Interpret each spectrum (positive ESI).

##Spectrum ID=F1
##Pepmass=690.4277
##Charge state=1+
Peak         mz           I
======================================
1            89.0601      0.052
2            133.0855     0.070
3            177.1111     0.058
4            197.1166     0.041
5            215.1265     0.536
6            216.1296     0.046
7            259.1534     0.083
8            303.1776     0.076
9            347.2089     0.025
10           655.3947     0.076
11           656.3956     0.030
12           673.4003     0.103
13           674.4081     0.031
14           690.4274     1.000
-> Ion C31H64NO15+, likely [M+NH4]+ of C31H60O15; structure open. It comes off at 236 s.
Fragment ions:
  89.0601 C4H9O2+
  133.0855 C6H13O3+
  197.1166 C11H17O3+
  215.1265 C11H19O4+
  259.1534 C13H23O5+
  673.4003 C31H61O15+ loss of NH3
  690.4274 C31H64NO15+ precursor
Candidates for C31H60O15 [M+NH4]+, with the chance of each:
  O=C(O)CCCCCCCC(=O)OCCOCCOCCOCCOCCOCCOCCOCCOCCOCCOCCO (in silico) (0.19)
  not listed (0.81)

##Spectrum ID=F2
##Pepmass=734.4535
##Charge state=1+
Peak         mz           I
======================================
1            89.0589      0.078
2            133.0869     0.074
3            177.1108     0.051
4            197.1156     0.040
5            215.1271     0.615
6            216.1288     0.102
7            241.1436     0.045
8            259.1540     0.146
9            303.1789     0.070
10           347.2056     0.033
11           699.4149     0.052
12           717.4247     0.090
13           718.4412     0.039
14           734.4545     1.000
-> Ion C33H68NO16+, likely [M+NH4]+ of C33H64O16; structure open. It comes off at 237 s.
Fragment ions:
  89.0589 C4H9O2+
  215.1271 C11H19O4+
  241.1436 C13H21O4+
  259.1540 C13H23O5+
  303.1789 C15H27O6+
  347.2056 C17H31O7+
  699.4149 C33H63O15+ loss of H2O + NH3
  717.4247 C33H65O16+ loss of NH3
  734.4545 C33H68NO16+ precursor
Candidates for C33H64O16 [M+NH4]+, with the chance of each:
  O=C(O)CCCCCCCC(=O)OCCOCCOCCOCCOCCOCCOCCOCCOCCOCCOCCOCCO (in silico) (0.19)
  not listed (0.81)

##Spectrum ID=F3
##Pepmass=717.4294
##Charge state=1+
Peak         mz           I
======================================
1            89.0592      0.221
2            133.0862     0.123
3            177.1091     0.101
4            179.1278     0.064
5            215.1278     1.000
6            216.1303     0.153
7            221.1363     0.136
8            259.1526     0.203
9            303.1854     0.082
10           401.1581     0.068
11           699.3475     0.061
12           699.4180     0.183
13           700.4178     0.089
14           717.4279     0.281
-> Ion C33H65O16+, likely [M+H]+ of C33H64O16; structure open. It comes off at 238 s.
Fragment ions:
  89.0592 C4H9O2+
  133.0862 C6H13O3+
  179.1278 C8H19O4+
  215.1278 C11H19O4+
  259.1526 C13H23O5+
  699.4180 C33H63O15+ loss of H2O
  717.4279 C33H65O16+ precursor
Candidates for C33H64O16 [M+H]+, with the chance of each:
  O=C(O)CCCCCCCC(=O)OCCOCCOCCOCCOCCOCCOCCOCCOCCOCCOCCOCCO (in silico) (0.21)
  not listed (0.79)

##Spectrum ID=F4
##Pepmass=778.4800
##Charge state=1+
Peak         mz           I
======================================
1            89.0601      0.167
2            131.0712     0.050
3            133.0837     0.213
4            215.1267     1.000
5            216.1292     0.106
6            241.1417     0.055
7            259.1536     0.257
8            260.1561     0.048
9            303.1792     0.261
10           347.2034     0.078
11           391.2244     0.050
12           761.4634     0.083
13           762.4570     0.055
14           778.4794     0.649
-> Ion C35H72NO17+, likely [M+NH4]+ of C35H68O17; structure open. It comes off at 238 s.
Fragment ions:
  89.0601 C4H9O2+
  215.1267 C11H19O4+
  241.1417 C13H21O4+
  259.1536 C13H23O5+
  303.1792 C15H27O6+
  391.2244 C26H31O3+
  778.4794 C35H72NO17+ precursor
Candidates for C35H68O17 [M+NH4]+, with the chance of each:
  O=C(O)CCCCCCCC(=O)OCCOCCOCCOCCOCCOCCOCCOCCOCCOCCOCCOCCOCCO (in silico) (0.22)
  not listed (0.78)

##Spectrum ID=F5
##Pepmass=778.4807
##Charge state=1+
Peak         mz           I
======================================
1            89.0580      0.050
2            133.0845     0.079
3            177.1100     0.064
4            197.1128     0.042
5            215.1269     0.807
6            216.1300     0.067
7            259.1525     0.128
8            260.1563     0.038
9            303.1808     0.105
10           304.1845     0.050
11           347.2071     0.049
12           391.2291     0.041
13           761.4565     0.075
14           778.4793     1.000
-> Ion C35H72NO17+, likely [M+NH4]+ of C35H68O17; structure open. It comes off at 239 s.
Fragment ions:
  215.1269 C11H19O4+
  259.1525 C13H23O5+
  303.1808 C15H27O6+
  347.2071 C17H31O7+
  778.4793 C35H72NO17+ precursor
Candidates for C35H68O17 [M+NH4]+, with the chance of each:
  O=C(O)CCCCCCCC(=O)OCCOCCOCCOCCOCCOCCOCCOCCOCCOCCOCCOCCOCCO (in silico) (0.22)
  not listed (0.78)

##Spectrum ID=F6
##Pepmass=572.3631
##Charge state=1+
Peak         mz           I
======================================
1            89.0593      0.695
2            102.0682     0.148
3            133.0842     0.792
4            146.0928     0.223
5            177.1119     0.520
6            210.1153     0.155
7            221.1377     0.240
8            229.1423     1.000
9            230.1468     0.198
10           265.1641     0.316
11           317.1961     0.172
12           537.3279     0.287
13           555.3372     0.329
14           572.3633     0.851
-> Ion C26H54NO12+, likely [M+NH4]+ of C26H50O12; structure open. It comes off at 243 s.
Fragment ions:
  89.0593 C4H9O2+
  221.1377 C10H21O5+
  229.1423 C12H21O4+
  265.1641 C12H25O6+
  537.3279 C26H49O11+ loss of H2O + NH3
  555.3372 C26H51O12+ loss of NH3
  572.3633 C26H54NO12+ precursor
Candidates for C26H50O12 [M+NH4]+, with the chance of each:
  O=C(O)CCCCCCCCC(=O)OCCOCCOCCOCCOCCOCCOCCOCCO (in silico) (0.17)
  O=C(CCCCCCCCC(=O)OCCOCCOCCOCCO)OCCOCCOCCOCCO (0.04)
  not listed (0.79)

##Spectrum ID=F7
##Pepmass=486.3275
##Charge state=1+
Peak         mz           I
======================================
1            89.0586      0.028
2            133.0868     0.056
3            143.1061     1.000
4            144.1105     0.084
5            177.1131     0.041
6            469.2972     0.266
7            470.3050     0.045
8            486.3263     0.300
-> Ion C22H48NO10+, likely [M+NH4]+ of C22H44O10; structure open. It comes off at 253 s.
Fragment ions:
  143.1061 C8H15O2+
  469.2972 C22H45O10+ loss of NH3
  486.3263 C22H48NO10+ precursor
Candidates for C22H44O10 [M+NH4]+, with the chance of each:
  CCCCCC(=O)OCCOCCOCCOCCOCCOCCOCCOCCO (0.45)
  not listed (0.55)

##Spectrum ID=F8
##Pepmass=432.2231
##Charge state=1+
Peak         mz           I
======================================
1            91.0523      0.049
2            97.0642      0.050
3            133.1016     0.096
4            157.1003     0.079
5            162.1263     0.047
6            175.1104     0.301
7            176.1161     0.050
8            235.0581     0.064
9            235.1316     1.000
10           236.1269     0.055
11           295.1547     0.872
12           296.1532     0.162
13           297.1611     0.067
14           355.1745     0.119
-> Ion C20H34NO9+, likely [M+NH4]+ of C20H30O9; structure open. Class: Carboxylic acids and derivatives. It comes off at 253 s.
Fragment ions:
  97.0642 C6H9O+
  133.1016 C10H13+
  157.1003 C12H13+
  175.1104 C12H15O+
  235.1316 C14H19O3+
  236.1269 C13H18NO3+
  295.1547 C16H23O5+
  355.1745 C18H27O7+ loss of C2H7NO2
Candidates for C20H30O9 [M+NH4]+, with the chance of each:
  C=C(CCOC(C)=O)CC1CC(OC(C)=O)C(OC(C)=O)C(CCOC(C)=O)O1 (0.13)
  CC(=O)OC(C)C(OC(C)=O)C(OC(C)=O)C(CCC1CCCC1=O)OC(C)=O (in silico) (0.03)
  not listed (0.84)

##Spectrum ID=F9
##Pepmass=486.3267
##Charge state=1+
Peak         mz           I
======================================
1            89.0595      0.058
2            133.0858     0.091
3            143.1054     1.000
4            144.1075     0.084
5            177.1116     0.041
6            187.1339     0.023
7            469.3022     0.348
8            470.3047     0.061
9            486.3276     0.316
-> Ion C22H48NO10+, likely [M+NH4]+ of C22H44O10; structure open. It comes off at 254 s.
Fragment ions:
  89.0595 C4H9O2+
  133.0858 C6H13O3+
  143.1054 C8H15O2+
  469.3022 C22H45O10+ loss of NH3
  486.3276 C22H48NO10+ precursor
Candidates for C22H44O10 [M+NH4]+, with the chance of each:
  CCCCCC(=O)OCCOCCOCCOCCOCCOCCOCCOCCO (0.45)
  not listed (0.55)

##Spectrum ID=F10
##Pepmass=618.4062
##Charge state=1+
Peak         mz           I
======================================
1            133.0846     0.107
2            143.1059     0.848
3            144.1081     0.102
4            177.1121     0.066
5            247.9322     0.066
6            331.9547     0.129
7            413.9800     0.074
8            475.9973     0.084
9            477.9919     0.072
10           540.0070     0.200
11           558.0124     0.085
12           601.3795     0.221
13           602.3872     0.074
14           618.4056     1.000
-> Ion C28H60NO13+, likely [M+NH4]+ of C28H56O13; structure open. It comes off at 260 s.
Fragment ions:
  143.1059 C8H15O2+
  601.3795 C28H57O13+ loss of NH3
  618.4056 C28H60NO13+ precursor
Candidates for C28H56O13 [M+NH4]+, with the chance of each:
  CCCCCC(=O)OCCOCCOCCOCCOCCOCCOCCOCCOCCOCCOCCO (0.50)
  CCC(C)(C)C(=O)OCCOCCOCCOCCOCCOCCOCCOCCOCCOCCOCCO (0.10)
  not listed (0.40)

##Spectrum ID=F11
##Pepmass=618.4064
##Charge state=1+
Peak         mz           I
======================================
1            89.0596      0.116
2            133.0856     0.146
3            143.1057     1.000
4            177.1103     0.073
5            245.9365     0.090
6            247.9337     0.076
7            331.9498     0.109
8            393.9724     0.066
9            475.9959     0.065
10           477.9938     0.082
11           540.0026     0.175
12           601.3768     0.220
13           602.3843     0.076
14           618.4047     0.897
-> Ion C28H60NO13+, likely [M+NH4]+ of C28H56O13; structure open. It comes off at 261 s.
Fragment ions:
  89.0596 C4H9O2+
  133.0856 C6H13O3+
  143.1057 C8H15O2+
  601.3768 C28H57O13+ loss of NH3
  618.4047 C28H60NO13+ precursor
Candidates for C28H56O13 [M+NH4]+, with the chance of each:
  CCCCCC(=O)OCCOCCOCCOCCOCCOCCOCCOCCOCCOCCOCCO (0.50)
  CCC(C)(C)C(=O)OCCOCCOCCOCCOCCOCCOCCOCCOCCOCCOCCO (0.10)
  not listed (0.40)

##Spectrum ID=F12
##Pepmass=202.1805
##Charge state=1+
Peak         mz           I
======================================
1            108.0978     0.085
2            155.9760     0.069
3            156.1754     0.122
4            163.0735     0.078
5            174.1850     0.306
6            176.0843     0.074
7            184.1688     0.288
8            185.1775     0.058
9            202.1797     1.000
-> Ion C11H24NO2+, likely [M+H]+ of C11H23NO2; structure open. It comes off at 261 s.
Fragment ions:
  156.1754 C10H22N+ loss of CH2O2
  174.1850 C10H24NO+ loss of CO
  184.1688 C11H22NO+ loss of H2O
  202.1797 C11H24NO2+ precursor

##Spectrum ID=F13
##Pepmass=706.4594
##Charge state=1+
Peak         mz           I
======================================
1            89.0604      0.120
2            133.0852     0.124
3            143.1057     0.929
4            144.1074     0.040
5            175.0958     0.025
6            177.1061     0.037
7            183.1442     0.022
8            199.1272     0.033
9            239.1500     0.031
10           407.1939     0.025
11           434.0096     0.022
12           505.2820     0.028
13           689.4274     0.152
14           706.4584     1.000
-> Ion C32H68NO15+, likely [M+NH4]+ of C32H64O15; structure open. It comes off at 264 s.
Fragment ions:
  89.0604 C4H9O2+
  133.0852 C6H13O3+
  143.1057 C8H15O2+
  689.4274 C32H65O15+ loss of NH3
  706.4584 C32H68NO15+ precursor
Candidates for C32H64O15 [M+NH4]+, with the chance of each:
  CCCCCC(=O)OCCOCCOCCOCCOCCOCCOCCOCCOCCOCCOCCOCCOCCO (in silico) (0.18)
  not listed (0.82)

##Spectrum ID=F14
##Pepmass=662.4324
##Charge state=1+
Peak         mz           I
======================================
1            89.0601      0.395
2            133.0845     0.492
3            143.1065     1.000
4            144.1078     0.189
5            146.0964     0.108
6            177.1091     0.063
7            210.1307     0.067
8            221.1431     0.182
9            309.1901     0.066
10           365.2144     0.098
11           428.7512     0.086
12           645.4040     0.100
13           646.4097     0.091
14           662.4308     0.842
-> Ion formula C30H64NO14+; adduct and structure open. It comes off at 264 s.
Fragment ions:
  89.0601 C4H9O2+
  143.1065 C8H15O2+
  146.0964 C10H12N+
  309.1901 C14H29O7+
  645.4040 C30H61O14+ loss of NH3
  662.4308 C30H64NO14+ precursor

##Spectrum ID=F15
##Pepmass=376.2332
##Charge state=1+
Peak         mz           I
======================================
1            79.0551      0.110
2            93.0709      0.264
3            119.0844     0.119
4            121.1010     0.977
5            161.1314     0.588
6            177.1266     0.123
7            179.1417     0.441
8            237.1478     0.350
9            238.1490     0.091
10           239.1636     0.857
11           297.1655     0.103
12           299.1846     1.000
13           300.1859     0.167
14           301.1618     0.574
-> Ion C18H34NO7+, likely [M+NH4]+ of C18H30O7; structure open. It comes off at 277 s.
Fragment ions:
  119.0844 C9H11+
  121.1010 C9H13+
  161.1314 C12H17+
  177.1266 C12H17O+
  179.1417 C12H19O+
  239.1636 C14H23O3+
  299.1846 C16H27O5+ loss of C2H7NO2

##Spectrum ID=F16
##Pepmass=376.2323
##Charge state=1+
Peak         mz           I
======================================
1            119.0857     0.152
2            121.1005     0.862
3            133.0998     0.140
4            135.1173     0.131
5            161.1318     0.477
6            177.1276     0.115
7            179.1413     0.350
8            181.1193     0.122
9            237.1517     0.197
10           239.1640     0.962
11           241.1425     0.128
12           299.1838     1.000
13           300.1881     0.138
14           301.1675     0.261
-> Ion C18H34NO7+, likely [M+NH4]+ of C18H30O7; structure open. It comes off at 278 s.
Fragment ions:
  119.0857 C9H11+
  121.1005 C9H13+
  135.1173 C10H15+
  161.1318 C12H17+
  177.1276 C12H17O+
  239.1640 C14H23O3+
  241.1425 C13H21O4+
  299.1838 C16H27O5+ loss of C2H7NO2

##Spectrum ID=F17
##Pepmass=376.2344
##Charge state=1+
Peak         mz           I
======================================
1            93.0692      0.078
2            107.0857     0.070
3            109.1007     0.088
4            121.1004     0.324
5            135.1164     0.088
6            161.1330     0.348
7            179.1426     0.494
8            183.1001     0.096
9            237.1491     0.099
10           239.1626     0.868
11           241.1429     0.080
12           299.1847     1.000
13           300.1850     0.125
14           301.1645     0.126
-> Ion C18H34NO7+, likely [M+NH4]+ of C18H30O7; structure open. It comes off at 279 s.
Fragment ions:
  93.0692 C7H9+
  107.0857 C8H11+
  109.1007 C8H13+
  121.1004 C9H13+
  135.1164 C10H15+
  161.1330 C12H17+
  179.1426 C12H19O+
  239.1626 C14H23O3+
  241.1429 C13H21O4+
  299.1847 C16H27O5+ loss of C2H7NO2
  301.1645 C15H25O6+ loss of C3H9NO

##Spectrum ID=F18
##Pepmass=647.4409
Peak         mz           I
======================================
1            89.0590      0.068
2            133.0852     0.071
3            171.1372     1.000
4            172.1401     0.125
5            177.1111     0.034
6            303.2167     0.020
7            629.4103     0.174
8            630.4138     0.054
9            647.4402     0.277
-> Unassigned. It comes off at 297 s.

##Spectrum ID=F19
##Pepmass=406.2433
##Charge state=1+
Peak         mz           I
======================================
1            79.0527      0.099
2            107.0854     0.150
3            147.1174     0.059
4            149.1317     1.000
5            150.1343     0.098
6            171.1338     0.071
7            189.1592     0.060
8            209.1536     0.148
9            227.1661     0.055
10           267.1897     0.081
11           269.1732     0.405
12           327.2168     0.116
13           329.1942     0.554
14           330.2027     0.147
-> Ion C19H36NO8+, likely [M+NH4]+ of C19H32O8; structure open. Class: Carboxylic acids and derivatives. It comes off at 307 s.
Fragment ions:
  107.0854 C8H11+
  147.1174 C11H15+
  149.1317 C11H17+
  209.1536 C13H21O2+
  269.1732 C15H25O4+
  327.2168 C18H31O5+ loss of CH5NO3
  329.1942 C17H29O6+ loss of C2H7NO2

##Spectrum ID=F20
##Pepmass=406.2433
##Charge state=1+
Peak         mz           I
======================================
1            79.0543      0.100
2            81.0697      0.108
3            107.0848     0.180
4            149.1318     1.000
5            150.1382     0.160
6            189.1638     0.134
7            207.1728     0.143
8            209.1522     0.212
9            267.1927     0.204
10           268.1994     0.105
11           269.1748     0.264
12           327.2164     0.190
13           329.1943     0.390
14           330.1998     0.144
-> Ion C19H36NO8+, likely [M+NH4]+ of C19H32O8; structure open. Class: Carboxylic acids and derivatives. It comes off at 308 s.
Fragment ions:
  79.0543 C6H7+
  81.0697 C6H9+
  107.0848 C8H11+
  149.1318 C11H17+
  189.1638 C14H21+
  207.1728 C14H23O+
  209.1522 C13H21O2+
  269.1748 C15H25O4+
  327.2164 C18H31O5+ loss of CH5NO3
  329.1943 C17H29O6+ loss of C2H7NO2

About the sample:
Species: Homo sapiens
Acquired on: maXis impact HD
Method: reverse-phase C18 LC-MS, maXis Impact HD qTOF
Material: stool (fecal swab)
Extract: 90% ethanol-water
Data set: American Gut Phase 1 - Metabolomics
MassIVE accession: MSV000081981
